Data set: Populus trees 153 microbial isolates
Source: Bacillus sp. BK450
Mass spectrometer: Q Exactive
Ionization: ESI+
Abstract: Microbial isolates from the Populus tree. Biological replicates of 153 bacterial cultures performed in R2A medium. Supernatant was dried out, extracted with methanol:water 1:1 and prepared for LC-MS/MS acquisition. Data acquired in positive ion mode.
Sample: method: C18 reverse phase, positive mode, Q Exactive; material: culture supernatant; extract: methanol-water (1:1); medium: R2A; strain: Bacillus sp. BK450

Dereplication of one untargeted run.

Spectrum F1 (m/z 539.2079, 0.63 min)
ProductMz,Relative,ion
108.044,98,C6H6NO+
116.071,60,C5H10NO2+
126.055,1000,C6H8NO2+
129.102,52,
136.076,58,C8H10NO+
138.055,198,C7H8NO2+
168.066,921,C8H10NO3+
169.069,41,
180.088,44,
186.076,66,C8H12NO4+
204.087,49,C8H14NO5+
210.076,83,C10H12NO4+
228.087,313,C10H14NO5+
229.155,44,C11H21N2O3+
279.134,107,C14H19N2O4+
318.119,623,C13H20NO8+
319.122,56,
Interpretation: C21H35N2O14+; most likely C21H34N2O14 as [M+H]+. No structure assigned. Likely class: Organooxygen compounds. Estimated probability 0.96.
Ranked candidates for C21H34N2O14 [M+H]+: (DAG)(NAM)-None, CC(=O)NC1C(OC2C(CO)OC(O)C(NC(C)=O)C2OC(C)C(=O)O)OC(COC(C)=O)C(O)C1O 0.12 | CC(=O)NC1C(O)OC(CO)C(OC2OC(COC(C)=O)C(O)C(OC(C)C(=O)O)C2NC(C)=O)C1O (in silico) 0.08 | (NAG)(DAM)-None, CC(=O)NC1C(OC2C(COC(C)=O)OC(O)C(NC(C)=O)C2OC(C)C(=O)O)OC(CO)C(O)C1O 0.05 | none of these 0.75

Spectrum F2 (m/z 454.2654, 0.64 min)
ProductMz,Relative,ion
110.071,42,C5H8N3+
129.102,144,
215.139,1000,C10H19N2O3+
216.143,67,
229.155,299,C11H21N2O3+
240.135,135,C11H18N3O3+
325.100,67,
337.187,55,C16H25N4O4+ (loss of C5H11NO2)
454.266,290,C21H36N5O6+ (precursor)
Interpretation: C21H36N5O6+; most likely C21H35N5O6 as [M+H]+. No structure assigned. Likely class: Polypeptides. Estimated probability 0.93.
Ranked candidates for C21H35N5O6 [M+H]+: CC(C)C(NC(=O)C1CCCN1C(=O)C(CCCCN)NC(=O)C1CCC(=O)N1)C(=O)O (in silico) 0.22 | none of these 0.78

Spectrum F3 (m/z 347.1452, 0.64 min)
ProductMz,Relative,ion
102.055,46,C4H8NO2+
118.086,66,C5H12NO2+
126.091,49,C7H12NO+
129.102,80,
130.050,80,C5H8NO3+
136.062,57,
148.061,213,C5H10NO4+ (loss of C9H13NO4)
154.086,94,C8H12NO2+ (loss of C6H11NO6)
156.066,41,C7H10NO3+ (loss of C7H13NO5)
170.045,101,C7H8NO4+ (loss of C7H15NO4)
185.165,41,C10H21N2O+ (loss of C4H2O7)
201.123,100,C9H17N2O3+ (loss of C5H6O5)
211.108,43,C10H15N2O3+ (loss of C4H8O5)
255.134,40,C12H19N2O4+ (loss of C2H4O4)
257.114,61,C11H17N2O5+ (loss of C3H6O3)
283.129,78,C13H19N2O5+ (loss of CH2O2 + H2O)
301.140,1000,C13H21N2O6+ (loss of CH2O2)
302.143,91,
Interpretation: C14H23N2O8+; most likely C14H22N2O8 as [M+H]+. No structure assigned. Likely class: Carboxylic acids and derivatives. Estimated probability 0.96.

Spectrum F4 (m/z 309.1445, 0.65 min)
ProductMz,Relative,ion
100.076,237,C5H10NO+
102.055,79,C4H8NO2+
110.071,125,
112.051,158,
114.055,261,C5H8NO2+ (loss of C10H13NO3)
116.071,92,C5H10NO2+ (loss of C10H11NO3)
120.081,604,
126.055,806,C6H8NO2+ (loss of C9H13NO3)
129.102,490,
130.050,90,C5H8NO3+ (loss of C10H13NO2)
130.065,103,C9H8N+ (loss of C6H13NO5)
130.086,104,C6H12NO2+ (loss of C9H9NO3)
132.066,129,C5H10NO3+ (loss of C10H11NO2)
132.081,133,C9H10N+ (loss of C6H11NO5)
132.102,91,C6H14NO2+ (loss of C9H7NO3)
136.076,144,C8H10NO+ (loss of C7H11NO4)
144.066,324,C6H10NO3+ (loss of C9H11NO2)
147.113,87,C6H15N2O2+ (loss of C9H6O3)
166.087,1000,C9H12NO2+ (loss of C6H9NO3)
180.088,114,
182.082,132,C9H12NO3+ (loss of C6H9NO2)
192.102,254,C11H14NO2+ (loss of C4H7NO3)
204.102,88,C12H14NO2+ (loss of C3H7NO3)
213.123,109,C10H17N2O3+ (loss of C5H4O2)
215.118,98,C13H15N2O+ (loss of C2H6O4)
219.113,146,C12H15N2O2+ (loss of C3H6O3)
238.108,105,C12H16NO4+ (loss of C3H5NO)
243.113,234,C14H15N2O2+ (loss of CH6O3)
244.121,186,C14H16N2O2+•
245.129,481,C14H17N2O2+ (loss of CH2O2 + H2O)
261.124,269,C14H17N2O3+ (loss of CH4O2)
263.139,635,C14H19N2O3+ (loss of CH2O2)
273.124,408,C15H17N2O3+ (loss of 2 H2O)
287.109,140,
291.134,447,C15H19N2O4+ (loss of H2O)
309.144,851,C15H21N2O5+ (precursor)
Interpretation: Ion formula C15H21N2O5+; adduct and structure open. May be an in-source fragment. Estimated probability 0.99.

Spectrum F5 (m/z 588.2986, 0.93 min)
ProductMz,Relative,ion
147.077,201,C5H11N2O3+
171.077,205,C7H11N2O3+
188.103,102,C7H14N3O3+
256.166,52,C12H22N3O3+
260.161,154,C11H22N3O4+
284.161,396,C13H22N3O4+
424.219,168,
430.230,1000,C18H32N5O7+ (loss of C6H10N2O3)
431.234,130,
442.230,44,C19H32N5O7+ (loss of C5H10N2O3)
570.288,83,C24H40N7O9+ (loss of H2O)
588.303,63,C24H42N7O10+ (precursor)
Interpretation: C24H42N7O10+; most likely C24H41N7O10 as [M+H]+. No structure assigned. Estimated probability 0.91.
